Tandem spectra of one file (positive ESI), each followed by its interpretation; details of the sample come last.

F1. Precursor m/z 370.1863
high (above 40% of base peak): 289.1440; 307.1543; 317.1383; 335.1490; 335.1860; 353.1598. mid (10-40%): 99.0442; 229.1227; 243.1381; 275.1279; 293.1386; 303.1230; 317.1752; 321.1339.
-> C18H28NO7+; most likely C18H24O7 as [M+NH4]+. No structure assigned. RT = 398 s.
Peaks:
353.1598: C18H25O7+ loss of NH3
335.1490: C18H23O6+ loss of H2O + NH3
321.1339: C17H21O6+ loss of CH7NO
317.1383: C18H21O5+ loss of 2 H2O + NH3
307.1543: C17H23O5+ loss of CH5NO2
303.1230: C17H19O5+ loss of CH9NO2
293.1386: C16H21O5+ loss of C2H7NO2
289.1440: C17H21O4+ loss of CH7NO3
275.1279: C16H19O4+ loss of C2H9NO3
243.1381: C16H19O2+ loss of C2H9NO5
229.1227: C15H17O2+ loss of C3H11NO5
99.0442: C5H7O2+

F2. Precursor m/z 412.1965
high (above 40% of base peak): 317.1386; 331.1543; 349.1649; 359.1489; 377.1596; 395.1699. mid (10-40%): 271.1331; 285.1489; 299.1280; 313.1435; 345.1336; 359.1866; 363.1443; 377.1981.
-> C20H30NO8+; most likely C20H26O8 as [M+NH4]+. No structure assigned. RT = 390 s.
Peaks:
395.1699: C20H27O8+ loss of NH3
377.1596: C20H25O7+ loss of H2O + NH3
363.1443: C19H23O7+ loss of CH7NO
359.1489: C20H23O6+ loss of 2 H2O + NH3
349.1649: C19H25O6+ loss of CH5NO2
345.1336: C19H21O6+ loss of CH9NO2
331.1543: C19H23O5+ loss of CH7NO3
317.1386: C18H21O5+ loss of C2H9NO3
313.1435: C19H21O4+ loss of CH9NO4
299.1280: C18H19O4+ loss of C2H11NO4
285.1489: C18H21O3+ loss of C2H9NO5
271.1331: C17H19O3+ loss of C3H11NO5

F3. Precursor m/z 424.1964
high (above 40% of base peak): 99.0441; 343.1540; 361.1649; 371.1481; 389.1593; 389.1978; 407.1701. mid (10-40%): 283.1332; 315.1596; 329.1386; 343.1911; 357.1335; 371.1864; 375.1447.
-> C21H30NO8+; most likely C21H26O8 as [M+NH4]+. No structure assigned. RT = 394 s.
Peaks:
407.1701: C21H27O8+ loss of NH3
389.1593: C21H25O7+ loss of H2O + NH3
375.1447: C20H23O7+ loss of CH7NO
361.1649: C20H25O6+ loss of CH5NO2
357.1335: C20H21O6+ loss of CH9NO2
343.1540: C20H23O5+ loss of CH7NO3
329.1386: C19H21O5+ loss of C2H9NO3
315.1596: C19H23O4+ loss of C2H7NO4
283.1332: C18H19O3+ loss of C3H11NO5
99.0441: C5H7O2+

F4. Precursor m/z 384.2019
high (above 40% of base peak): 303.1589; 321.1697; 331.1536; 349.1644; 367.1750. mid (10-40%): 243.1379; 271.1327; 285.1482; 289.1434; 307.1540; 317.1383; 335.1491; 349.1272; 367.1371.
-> C19H30NO7+; most likely C19H26O7 as [M+NH4]+. No structure assigned. RT = 403 s.
Peaks:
367.1750: C19H27O7+ loss of NH3
349.1644: C19H25O6+ loss of H2O + NH3
335.1491: C18H23O6+ loss of CH7NO
331.1536: C19H23O5+ loss of 2 H2O + NH3
321.1697: C18H25O5+ loss of CH5NO2
317.1383: C18H21O5+ loss of CH9NO2
307.1540: C17H23O5+ loss of C2H7NO2
303.1589: C18H23O4+ loss of CH7NO3
289.1434: C17H21O4+ loss of C2H9NO3
285.1482: C18H21O3+ loss of CH9NO4
271.1327: C17H19O3+ loss of C2H11NO4
243.1379: C16H19O2+ loss of C3H11NO5

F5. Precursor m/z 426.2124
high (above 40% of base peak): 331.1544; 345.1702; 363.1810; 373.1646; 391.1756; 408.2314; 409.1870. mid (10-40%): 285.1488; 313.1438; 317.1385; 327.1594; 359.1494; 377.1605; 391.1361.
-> C21H32NO8+; most likely C21H28O8 as [M+NH4]+. No structure assigned. RT = 396 s.
Peaks:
409.1870: C21H29O8+ loss of NH3
391.1756: C21H27O7+ loss of H2O + NH3
377.1605: C20H25O7+ loss of CH7NO
373.1646: C21H25O6+ loss of 2 H2O + NH3
363.1810: C20H27O6+ loss of CH5NO2
359.1494: C20H23O6+ loss of CH9NO2
345.1702: C20H25O5+ loss of CH7NO3
331.1544: C19H23O5+ loss of C2H9NO3
327.1594: C20H23O4+ loss of CH9NO4
317.1385: C18H21O5+ loss of C3H11NO3
313.1438: C19H21O4+ loss of C2H11NO4
285.1488: C18H21O3+ loss of C3H11NO5

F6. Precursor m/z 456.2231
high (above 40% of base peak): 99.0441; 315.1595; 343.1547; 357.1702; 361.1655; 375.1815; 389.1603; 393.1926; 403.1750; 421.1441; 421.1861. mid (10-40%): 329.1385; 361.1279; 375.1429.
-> C22H34NO9+; most likely C22H30O9 as [M+NH4]+. No structure assigned. RT = 392 s.
Peaks:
421.1861: C22H29O8+ loss of H2O + NH3
403.1750: C22H27O7+ loss of 2 H2O + NH3
389.1603: C21H25O7+ loss of CH9NO2
375.1815: C21H27O6+ loss of CH7NO3
361.1655: C20H25O6+ loss of C2H9NO3
361.1279: C19H21O7+ loss of C3H13NO2
357.1702: C21H25O5+ loss of CH9NO4
343.1547: C20H23O5+ loss of C2H11NO4
329.1385: C19H21O5+ loss of C3H13NO4
315.1595: C19H23O4+ loss of C3H11NO5
99.0441: C5H7O2+

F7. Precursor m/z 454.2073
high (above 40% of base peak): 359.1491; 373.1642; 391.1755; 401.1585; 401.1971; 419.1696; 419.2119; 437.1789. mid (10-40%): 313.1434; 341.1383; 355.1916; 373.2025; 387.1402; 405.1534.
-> C22H32NO9+; most likely C22H28O9 as [M+NH4]+. No structure assigned. RT = 399 s.
Peaks:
419.1696: C22H27O8+ loss of H2O + NH3
391.1755: C21H27O7+ loss of CH5NO2
373.1642: C21H25O6+ loss of CH7NO3
359.1491: C20H23O6+ loss of C2H9NO3
341.1383: C20H21O5+ loss of C2H11NO4
313.1434: C19H21O4+ loss of C3H11NO5

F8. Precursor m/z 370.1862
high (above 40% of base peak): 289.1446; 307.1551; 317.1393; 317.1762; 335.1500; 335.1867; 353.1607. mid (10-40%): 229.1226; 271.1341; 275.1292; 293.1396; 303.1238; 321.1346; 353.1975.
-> C18H28NO7+; most likely C18H24O7 as [M+NH4]+. No structure assigned. RT = 392 s.
Peaks:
353.1607: C18H25O7+ loss of NH3
335.1500: C18H23O6+ loss of H2O + NH3
321.1346: C17H21O6+ loss of CH7NO
317.1393: C18H21O5+ loss of 2 H2O + NH3
307.1551: C17H23O5+ loss of CH5NO2
303.1238: C17H19O5+ loss of CH9NO2
293.1396: C16H21O5+ loss of C2H7NO2
289.1446: C17H21O4+ loss of CH7NO3
271.1341: C17H19O3+ loss of CH9NO4
229.1226: C15H17O2+ loss of C3H11NO5

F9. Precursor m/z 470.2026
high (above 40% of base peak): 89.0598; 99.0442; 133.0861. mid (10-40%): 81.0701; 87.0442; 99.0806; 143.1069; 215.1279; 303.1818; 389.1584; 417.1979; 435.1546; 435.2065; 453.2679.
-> C22H32NO10+; most likely C22H28O10 as [M+NH4]+. No structure assigned. RT = 387 s.
Peaks:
215.1279: C11H19O4+
143.1069: C8H15O2+
133.0861: C6H13O3+
99.0806: C6H11O+
99.0442: C5H7O2+
89.0598: C4H9O2+
87.0442: C4H7O2+
81.0701: C6H9+

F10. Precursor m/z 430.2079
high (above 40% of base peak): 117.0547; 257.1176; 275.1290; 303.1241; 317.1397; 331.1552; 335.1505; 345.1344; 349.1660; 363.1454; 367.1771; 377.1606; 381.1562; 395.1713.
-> C20H32NO9+; most likely C20H28O9 as [M+NH4]+. No structure assigned. RT = 388 s.
Peaks:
395.1713: C20H27O8+ loss of H2O + NH3
377.1606: C20H25O7+ loss of 2 H2O + NH3
349.1660: C19H25O6+ loss of CH7NO3
345.1344: C19H21O6+ loss of CH11NO3
331.1552: C19H23O5+ loss of CH9NO4
117.0547: C5H9O3+

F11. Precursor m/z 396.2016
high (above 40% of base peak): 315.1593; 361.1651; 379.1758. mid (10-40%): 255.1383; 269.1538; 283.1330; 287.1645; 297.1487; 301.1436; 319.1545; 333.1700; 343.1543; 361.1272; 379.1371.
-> C20H30NO7+; most likely C20H26O7 as [M+NH4]+. No structure assigned. RT = 389 s.
Peaks:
379.1758: C20H27O7+ loss of NH3
361.1651: C20H25O6+ loss of H2O + NH3
343.1543: C20H23O5+ loss of 2 H2O + NH3
333.1700: C19H25O5+ loss of CH5NO2
319.1545: C18H23O5+ loss of C2H7NO2
315.1593: C19H23O4+ loss of CH7NO3
301.1436: C18H21O4+ loss of C2H9NO3
297.1487: C19H21O3+ loss of CH9NO4
287.1645: C18H23O3+ loss of C2H7NO4
283.1330: C18H19O3+ loss of C2H11NO4
269.1538: C18H21O2+ loss of C2H9NO5
255.1383: C17H19O2+ loss of C3H11NO5

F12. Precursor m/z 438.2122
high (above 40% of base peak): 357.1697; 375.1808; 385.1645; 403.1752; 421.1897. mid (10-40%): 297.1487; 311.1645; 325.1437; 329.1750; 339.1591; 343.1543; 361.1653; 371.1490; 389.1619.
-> C22H32NO8+; most likely C22H28O8 as [M+NH4]+. No structure assigned. RT = 393 s.
Peaks:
403.1752: C22H27O7+ loss of H2O + NH3
385.1645: C22H25O6+ loss of 2 H2O + NH3
375.1808: C21H27O6+ loss of CH5NO2
371.1490: C21H23O6+ loss of CH9NO2
361.1653: C20H25O6+ loss of C2H7NO2
357.1697: C21H25O5+ loss of CH7NO3
343.1543: C20H23O5+ loss of C2H9NO3
339.1591: C21H23O4+ loss of CH9NO4
329.1750: C20H25O4+ loss of C2H7NO4
325.1437: C20H21O4+ loss of C2H11NO4
311.1645: C20H23O3+ loss of C2H9NO5
297.1487: C19H21O3+ loss of C3H11NO5

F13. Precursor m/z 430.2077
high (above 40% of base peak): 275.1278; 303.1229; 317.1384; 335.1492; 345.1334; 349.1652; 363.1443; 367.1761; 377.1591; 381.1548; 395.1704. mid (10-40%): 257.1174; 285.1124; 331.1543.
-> C20H32NO9+; most likely C20H28O9 as [M+NH4]+. No structure assigned. RT = 397 s.
Peaks:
395.1704: C20H27O8+ loss of H2O + NH3
381.1548: C19H25O8+ loss of CH7NO
377.1591: C20H25O7+ loss of 2 H2O + NH3
367.1761: C19H27O7+ loss of CH5NO2
363.1443: C19H23O7+ loss of CH9NO2
349.1652: C19H25O6+ loss of CH7NO3
345.1334: C19H21O6+ loss of CH11NO3
335.1492: C18H23O6+ loss of C2H9NO3
331.1543: C19H23O5+ loss of CH9NO4
317.1384: C18H21O5+ loss of C2H11NO4
303.1229: C17H19O5+ loss of C3H13NO4
285.1124: C17H17O4+ loss of C3H15NO5

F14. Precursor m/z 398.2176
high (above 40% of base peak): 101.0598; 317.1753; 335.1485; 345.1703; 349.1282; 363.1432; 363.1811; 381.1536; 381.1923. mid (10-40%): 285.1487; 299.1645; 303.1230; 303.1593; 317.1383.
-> C20H32NO7+; most likely C20H28O7 as [M+NH4]+. No structure assigned. RT = 401 s.
Peaks:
381.1923: C20H29O7+ loss of NH3
363.1811: C20H27O6+ loss of H2O + NH3
345.1703: C20H25O5+ loss of 2 H2O + NH3
335.1485: C18H23O6+ loss of C2H9NO
317.1753: C19H25O4+ loss of CH7NO3
317.1383: C18H21O5+ loss of C2H11NO2
303.1593: C18H23O4+ loss of C2H9NO3
303.1230: C17H19O5+ loss of C3H13NO2
299.1645: C19H23O3+ loss of CH9NO4
285.1487: C18H21O3+ loss of C2H11NO4
101.0598: C5H9O2+

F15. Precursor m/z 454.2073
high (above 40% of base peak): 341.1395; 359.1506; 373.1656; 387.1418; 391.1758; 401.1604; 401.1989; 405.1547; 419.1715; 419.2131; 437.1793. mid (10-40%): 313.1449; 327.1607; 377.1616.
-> C22H32NO9+; most likely C22H28O9 as [M+NH4]+. No structure assigned. RT = 393 s.
Peaks:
419.1715: C22H27O8+ loss of H2O + NH3
405.1547: C21H25O8+ loss of CH7NO
401.1604: C22H25O7+ loss of 2 H2O + NH3
391.1758: C21H27O7+ loss of CH5NO2
373.1656: C21H25O6+ loss of CH7NO3
341.1395: C20H21O5+ loss of C2H11NO4

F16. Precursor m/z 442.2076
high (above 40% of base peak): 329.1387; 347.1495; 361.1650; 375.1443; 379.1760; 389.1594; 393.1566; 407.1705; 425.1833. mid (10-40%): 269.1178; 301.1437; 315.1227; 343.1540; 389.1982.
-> C21H32NO9+; most likely C21H28O9 as [M+NH4]+. No structure assigned. RT = 391 s.
Peaks:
407.1705: C21H27O8+ loss of H2O + NH3
389.1594: C21H25O7+ loss of 2 H2O + NH3
379.1760: C20H27O7+ loss of CH5NO2
375.1443: C20H23O7+ loss of CH9NO2
361.1650: C20H25O6+ loss of CH7NO3
347.1495: C19H23O6+ loss of C2H9NO3
343.1540: C20H23O5+ loss of CH9NO4
329.1387: C19H21O5+ loss of C2H11NO4
315.1227: C18H19O5+ loss of C3H13NO4
301.1437: C18H21O4+ loss of C3H11NO5

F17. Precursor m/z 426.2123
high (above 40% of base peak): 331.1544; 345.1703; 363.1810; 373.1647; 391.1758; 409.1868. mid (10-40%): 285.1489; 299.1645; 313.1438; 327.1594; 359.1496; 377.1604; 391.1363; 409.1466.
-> C21H32NO8+; most likely C21H28O8 as [M+NH4]+. No structure assigned. RT = 402 s.
Peaks:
409.1868: C21H29O8+ loss of NH3
391.1758: C21H27O7+ loss of H2O + NH3
377.1604: C20H25O7+ loss of CH7NO
373.1647: C21H25O6+ loss of 2 H2O + NH3
363.1810: C20H27O6+ loss of CH5NO2
359.1496: C20H23O6+ loss of CH9NO2
345.1703: C20H25O5+ loss of CH7NO3
331.1544: C19H23O5+ loss of C2H9NO3
327.1594: C20H23O4+ loss of CH9NO4
313.1438: C19H21O4+ loss of C2H11NO4
299.1645: C19H23O3+ loss of C2H9NO5
285.1489: C18H21O3+ loss of C3H11NO5

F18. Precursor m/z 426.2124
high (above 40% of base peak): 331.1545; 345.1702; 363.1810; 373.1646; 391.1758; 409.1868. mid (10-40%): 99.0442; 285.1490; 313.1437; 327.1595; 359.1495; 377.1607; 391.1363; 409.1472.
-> C21H32NO8+; most likely C21H28O8 as [M+NH4]+. No structure assigned. RT = 390 s.
Peaks:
409.1868: C21H29O8+ loss of NH3
391.1758: C21H27O7+ loss of H2O + NH3
377.1607: C20H25O7+ loss of CH7NO
373.1646: C21H25O6+ loss of 2 H2O + NH3
363.1810: C20H27O6+ loss of CH5NO2
359.1495: C20H23O6+ loss of CH9NO2
345.1702: C20H25O5+ loss of CH7NO3
331.1545: C19H23O5+ loss of C2H9NO3
327.1595: C20H23O4+ loss of CH9NO4
313.1437: C19H21O4+ loss of C2H11NO4
285.1490: C18H21O3+ loss of C3H11NO5
99.0442: C5H7O2+

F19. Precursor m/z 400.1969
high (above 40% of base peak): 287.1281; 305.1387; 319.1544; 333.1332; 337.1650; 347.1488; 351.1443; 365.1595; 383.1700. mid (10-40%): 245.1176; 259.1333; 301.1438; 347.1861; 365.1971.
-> C19H30NO8+; most likely C19H26O8 as [M+NH4]+. No structure assigned. RT = 399 s.
Peaks:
383.1700: C19H27O8+ loss of NH3
365.1595: C19H25O7+ loss of H2O + NH3
351.1443: C18H23O7+ loss of CH7NO
347.1488: C19H23O6+ loss of 2 H2O + NH3
337.1650: C18H25O6+ loss of CH5NO2
333.1332: C18H21O6+ loss of CH9NO2
319.1544: C18H23O5+ loss of CH7NO3
305.1387: C17H21O5+ loss of C2H9NO3
301.1438: C18H21O4+ loss of CH9NO4
287.1281: C17H19O4+ loss of C2H11NO4
259.1333: C16H19O3+ loss of C3H11NO5

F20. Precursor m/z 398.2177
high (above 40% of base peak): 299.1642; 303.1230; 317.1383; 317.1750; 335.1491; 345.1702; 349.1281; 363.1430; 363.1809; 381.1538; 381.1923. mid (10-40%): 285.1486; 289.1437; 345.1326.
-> C20H32NO7+; most likely C20H28O7 as [M+NH4]+. No structure assigned. RT = 389 s.
Peaks:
381.1923: C20H29O7+ loss of NH3
363.1809: C20H27O6+ loss of H2O + NH3
345.1702: C20H25O5+ loss of 2 H2O + NH3
335.1491: C18H23O6+ loss of C2H9NO
317.1750: C19H25O4+ loss of CH7NO3
317.1383: C18H21O5+ loss of C2H11NO2
303.1230: C17H19O5+ loss of C3H13NO2
299.1642: C19H23O3+ loss of CH9NO4
289.1437: C17H21O4+ loss of C3H11NO3
285.1486: C18H21O3+ loss of C2H11NO4

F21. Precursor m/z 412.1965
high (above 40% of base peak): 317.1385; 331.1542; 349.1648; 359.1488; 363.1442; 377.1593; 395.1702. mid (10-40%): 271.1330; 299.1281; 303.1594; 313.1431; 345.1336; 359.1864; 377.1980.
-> C20H30NO8+; most likely C20H26O8 as [M+NH4]+. No structure assigned. RT = 396 s.
Peaks:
395.1702: C20H27O8+ loss of NH3
377.1593: C20H25O7+ loss of H2O + NH3
363.1442: C19H23O7+ loss of CH7NO
359.1488: C20H23O6+ loss of 2 H2O + NH3
349.1648: C19H25O6+ loss of CH5NO2
345.1336: C19H21O6+ loss of CH9NO2
331.1542: C19H23O5+ loss of CH7NO3
317.1385: C18H21O5+ loss of C2H9NO3
313.1431: C19H21O4+ loss of CH9NO4
303.1594: C18H23O4+ loss of C2H7NO4
299.1281: C18H19O4+ loss of C2H11NO4
271.1330: C17H19O3+ loss of C3H11NO5

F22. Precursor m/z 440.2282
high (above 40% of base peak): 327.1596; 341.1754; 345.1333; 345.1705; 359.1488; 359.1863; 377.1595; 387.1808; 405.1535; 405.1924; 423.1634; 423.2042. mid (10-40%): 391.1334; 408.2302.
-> C22H34NO8+; most likely C22H30O8 as [M+NH4]+. No structure assigned. RT = 400 s.
Peaks:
405.1924: C22H29O7+ loss of H2O + NH3
387.1808: C22H27O6+ loss of 2 H2O + NH3
377.1595: C20H25O7+ loss of C2H9NO
359.1863: C21H27O5+ loss of CH7NO3
359.1488: C20H23O6+ loss of C2H11NO2
345.1705: C20H25O5+ loss of C2H9NO3
345.1333: C19H21O6+ loss of C3H13NO2
341.1754: C21H25O4+ loss of CH9NO4
327.1596: C20H23O4+ loss of C2H11NO4

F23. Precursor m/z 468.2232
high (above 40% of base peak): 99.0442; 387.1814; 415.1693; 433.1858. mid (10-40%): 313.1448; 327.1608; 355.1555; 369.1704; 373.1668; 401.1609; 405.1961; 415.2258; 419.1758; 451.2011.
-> C23H34NO9+; most likely C23H30O9 as [M+NH4]+. No structure assigned. RT = 403 s.
Peaks:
433.1858: C23H29O8+ loss of H2O + NH3
401.1609: C22H25O7+ loss of CH9NO2
387.1814: C22H27O6+ loss of CH7NO3
369.1704: C22H25O5+ loss of CH9NO4
99.0442: C5H7O2+

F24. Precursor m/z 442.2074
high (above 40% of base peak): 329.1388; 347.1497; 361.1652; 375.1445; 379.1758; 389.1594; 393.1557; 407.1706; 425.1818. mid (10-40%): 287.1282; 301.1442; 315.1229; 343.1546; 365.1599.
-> C21H32NO9+; most likely C21H28O9 as [M+NH4]+. No structure assigned. RT = 397 s.
Peaks:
425.1818: C21H29O9+ loss of NH3
407.1706: C21H27O8+ loss of H2O + NH3
393.1557: C20H25O8+ loss of CH7NO
389.1594: C21H25O7+ loss of 2 H2O + NH3
379.1758: C20H27O7+ loss of CH5NO2
375.1445: C20H23O7+ loss of CH9NO2
365.1599: C19H25O7+ loss of C2H7NO2
361.1652: C20H25O6+ loss of CH7NO3
347.1497: C19H23O6+ loss of C2H9NO3
343.1546: C20H23O5+ loss of CH9NO4
329.1388: C19H21O5+ loss of C2H11NO4
315.1229: C18H19O5+ loss of C3H13NO4
301.1442: C18H21O4+ loss of C3H11NO5

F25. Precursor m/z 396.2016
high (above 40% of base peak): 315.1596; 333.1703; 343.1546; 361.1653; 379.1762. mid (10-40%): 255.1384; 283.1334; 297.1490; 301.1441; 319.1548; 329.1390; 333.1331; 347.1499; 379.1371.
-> C20H30NO7+; most likely C20H26O7 as [M+NH4]+. No structure assigned. RT = 401 s.
Peaks:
379.1762: C20H27O7+ loss of NH3
361.1653: C20H25O6+ loss of H2O + NH3
347.1499: C19H23O6+ loss of CH7NO
343.1546: C20H23O5+ loss of 2 H2O + NH3
333.1703: C19H25O5+ loss of CH5NO2
333.1331: C18H21O6+ loss of C2H9NO
329.1390: C19H21O5+ loss of CH9NO2
319.1548: C18H23O5+ loss of C2H7NO2
315.1596: C19H23O4+ loss of CH7NO3
301.1441: C18H21O4+ loss of C2H9NO3
297.1490: C19H21O3+ loss of CH9NO4
283.1334: C18H19O3+ loss of C2H11NO4
255.1384: C17H19O2+ loss of C3H11NO5

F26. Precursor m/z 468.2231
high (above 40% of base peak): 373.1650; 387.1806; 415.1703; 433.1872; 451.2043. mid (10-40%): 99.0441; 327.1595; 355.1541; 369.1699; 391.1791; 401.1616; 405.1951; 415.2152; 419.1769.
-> C23H34NO9+; most likely C23H30O9 as [M+NH4]+. No structure assigned. RT = 395 s.
Peaks:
433.1872: C23H29O8+ loss of H2O + NH3
387.1806: C22H27O6+ loss of CH7NO3
373.1650: C21H25O6+ loss of C2H9NO3
369.1699: C22H25O5+ loss of CH9NO4
355.1541: C21H23O5+ loss of C2H11NO4
327.1595: C20H23O4+ loss of C3H11NO5
99.0441: C5H7O2+

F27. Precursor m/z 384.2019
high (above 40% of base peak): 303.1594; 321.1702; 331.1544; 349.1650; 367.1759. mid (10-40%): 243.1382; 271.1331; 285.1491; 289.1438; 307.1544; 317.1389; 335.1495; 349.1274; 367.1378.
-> C19H30NO7+; most likely C19H26O7 as [M+NH4]+. No structure assigned. RT = 397 s.
Peaks:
367.1759: C19H27O7+ loss of NH3
349.1650: C19H25O6+ loss of H2O + NH3
335.1495: C18H23O6+ loss of CH7NO
331.1544: C19H23O5+ loss of 2 H2O + NH3
321.1702: C18H25O5+ loss of CH5NO2
317.1389: C18H21O5+ loss of CH9NO2
307.1544: C17H23O5+ loss of C2H7NO2
303.1594: C18H23O4+ loss of CH7NO3
289.1438: C17H21O4+ loss of C2H9NO3
285.1491: C18H21O3+ loss of CH9NO4
271.1331: C17H19O3+ loss of C2H11NO4
243.1382: C16H19O2+ loss of C3H11NO5

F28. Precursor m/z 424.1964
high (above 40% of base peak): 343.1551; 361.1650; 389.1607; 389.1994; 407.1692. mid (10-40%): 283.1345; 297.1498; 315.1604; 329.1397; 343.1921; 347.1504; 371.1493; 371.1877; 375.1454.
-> C21H30NO8+; most likely C21H26O8 as [M+NH4]+. No structure assigned. RT = 387 s.
Peaks:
389.1607: C21H25O7+ loss of H2O + NH3
371.1493: C21H23O6+ loss of 2 H2O + NH3
361.1650: C20H25O6+ loss of CH5NO2
343.1551: C20H23O5+ loss of CH7NO3
329.1397: C19H21O5+ loss of C2H9NO3
315.1604: C19H23O4+ loss of C2H7NO4
297.1498: C19H21O3+ loss of C2H9NO5

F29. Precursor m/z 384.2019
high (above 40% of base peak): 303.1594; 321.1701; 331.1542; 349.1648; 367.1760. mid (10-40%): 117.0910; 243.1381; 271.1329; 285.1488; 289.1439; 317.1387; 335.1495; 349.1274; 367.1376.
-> C19H30NO7+; most likely C19H26O7 as [M+NH4]+. No structure assigned. RT = 391 s.
Peaks:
367.1760: C19H27O7+ loss of NH3
349.1648: C19H25O6+ loss of H2O + NH3
335.1495: C18H23O6+ loss of CH7NO
331.1542: C19H23O5+ loss of 2 H2O + NH3
321.1701: C18H25O5+ loss of CH5NO2
317.1387: C18H21O5+ loss of CH9NO2
303.1594: C18H23O4+ loss of CH7NO3
289.1439: C17H21O4+ loss of C2H9NO3
285.1488: C18H21O3+ loss of CH9NO4
271.1329: C17H19O3+ loss of C2H11NO4
243.1381: C16H19O2+ loss of C3H11NO5
117.0910: C6H13O2+

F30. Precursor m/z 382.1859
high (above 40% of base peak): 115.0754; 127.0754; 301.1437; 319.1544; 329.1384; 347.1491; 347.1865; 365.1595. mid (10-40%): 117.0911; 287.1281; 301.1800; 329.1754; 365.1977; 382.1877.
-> Ion formula C19H28NO7+; adduct and structure open. RT = 391 s.
Peaks:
382.1877: C19H28NO7+ precursor
365.1595: C19H25O7+ loss of NH3
347.1491: C19H23O6+ loss of H2O + NH3
329.1384: C19H21O5+ loss of 2 H2O + NH3
319.1544: C18H23O5+ loss of CH5NO2
301.1437: C18H21O4+ loss of CH7NO3
287.1281: C17H19O4+ loss of C2H9NO3
127.0754: C7H11O2+
117.0911: C6H13O2+
115.0754: C6H11O2+

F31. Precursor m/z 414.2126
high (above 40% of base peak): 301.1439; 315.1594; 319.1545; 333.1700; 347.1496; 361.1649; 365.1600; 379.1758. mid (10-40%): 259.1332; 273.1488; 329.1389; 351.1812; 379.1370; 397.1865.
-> C20H32NO8+; most likely C20H28O8 as [M+NH4]+. No structure assigned. RT = 402 s.
Peaks:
397.1865: C20H29O8+ loss of NH3
379.1758: C20H27O7+ loss of H2O + NH3
365.1600: C19H25O7+ loss of CH7NO
361.1649: C20H25O6+ loss of 2 H2O + NH3
351.1812: C19H27O6+ loss of CH5NO2
347.1496: C19H23O6+ loss of CH9NO2
333.1700: C19H25O5+ loss of CH7NO3
329.1389: C19H21O5+ loss of CH11NO3
319.1545: C18H23O5+ loss of C2H9NO3
315.1594: C19H23O4+ loss of CH9NO4
301.1439: C18H21O4+ loss of C2H11NO4
273.1488: C17H21O3+ loss of C3H11NO5

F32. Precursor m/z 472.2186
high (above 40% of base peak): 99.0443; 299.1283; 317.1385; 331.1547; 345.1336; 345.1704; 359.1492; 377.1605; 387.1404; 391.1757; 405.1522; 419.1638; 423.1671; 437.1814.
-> C22H34NO10+; most likely C22H30O10 as [M+NH4]+. No structure assigned. RT = 399 s.
Peaks:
437.1814: C22H29O9+ loss of H2O + NH3
391.1757: C21H27O7+ loss of CH7NO3
377.1605: C20H25O7+ loss of C2H9NO3
359.1492: C20H23O6+ loss of C2H11NO4
345.1704: C20H25O5+ loss of C2H9NO5
345.1336: C19H21O6+ loss of C3H13NO4
331.1547: C19H23O5+ loss of C3H11NO5
99.0443: C5H7O2+

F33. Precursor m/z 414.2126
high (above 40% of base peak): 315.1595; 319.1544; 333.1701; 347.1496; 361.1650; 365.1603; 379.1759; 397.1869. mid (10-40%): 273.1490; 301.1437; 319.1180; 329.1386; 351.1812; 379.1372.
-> C20H32NO8+; most likely C20H28O8 as [M+NH4]+. No structure assigned. RT = 396 s.
Peaks:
397.1869: C20H29O8+ loss of NH3
379.1759: C20H27O7+ loss of H2O + NH3
365.1603: C19H25O7+ loss of CH7NO
361.1650: C20H25O6+ loss of 2 H2O + NH3
351.1812: C19H27O6+ loss of CH5NO2
347.1496: C19H23O6+ loss of CH9NO2
333.1701: C19H25O5+ loss of CH7NO3
329.1386: C19H21O5+ loss of CH11NO3
319.1544: C18H23O5+ loss of C2H9NO3
319.1180: C17H19O6+ loss of C3H13NO2
315.1595: C19H23O4+ loss of CH9NO4
301.1437: C18H21O4+ loss of C2H11NO4
273.1490: C17H21O3+ loss of C3H11NO5

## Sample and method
Source given for the study: environmental samples
Instrument: Q Exactive
Study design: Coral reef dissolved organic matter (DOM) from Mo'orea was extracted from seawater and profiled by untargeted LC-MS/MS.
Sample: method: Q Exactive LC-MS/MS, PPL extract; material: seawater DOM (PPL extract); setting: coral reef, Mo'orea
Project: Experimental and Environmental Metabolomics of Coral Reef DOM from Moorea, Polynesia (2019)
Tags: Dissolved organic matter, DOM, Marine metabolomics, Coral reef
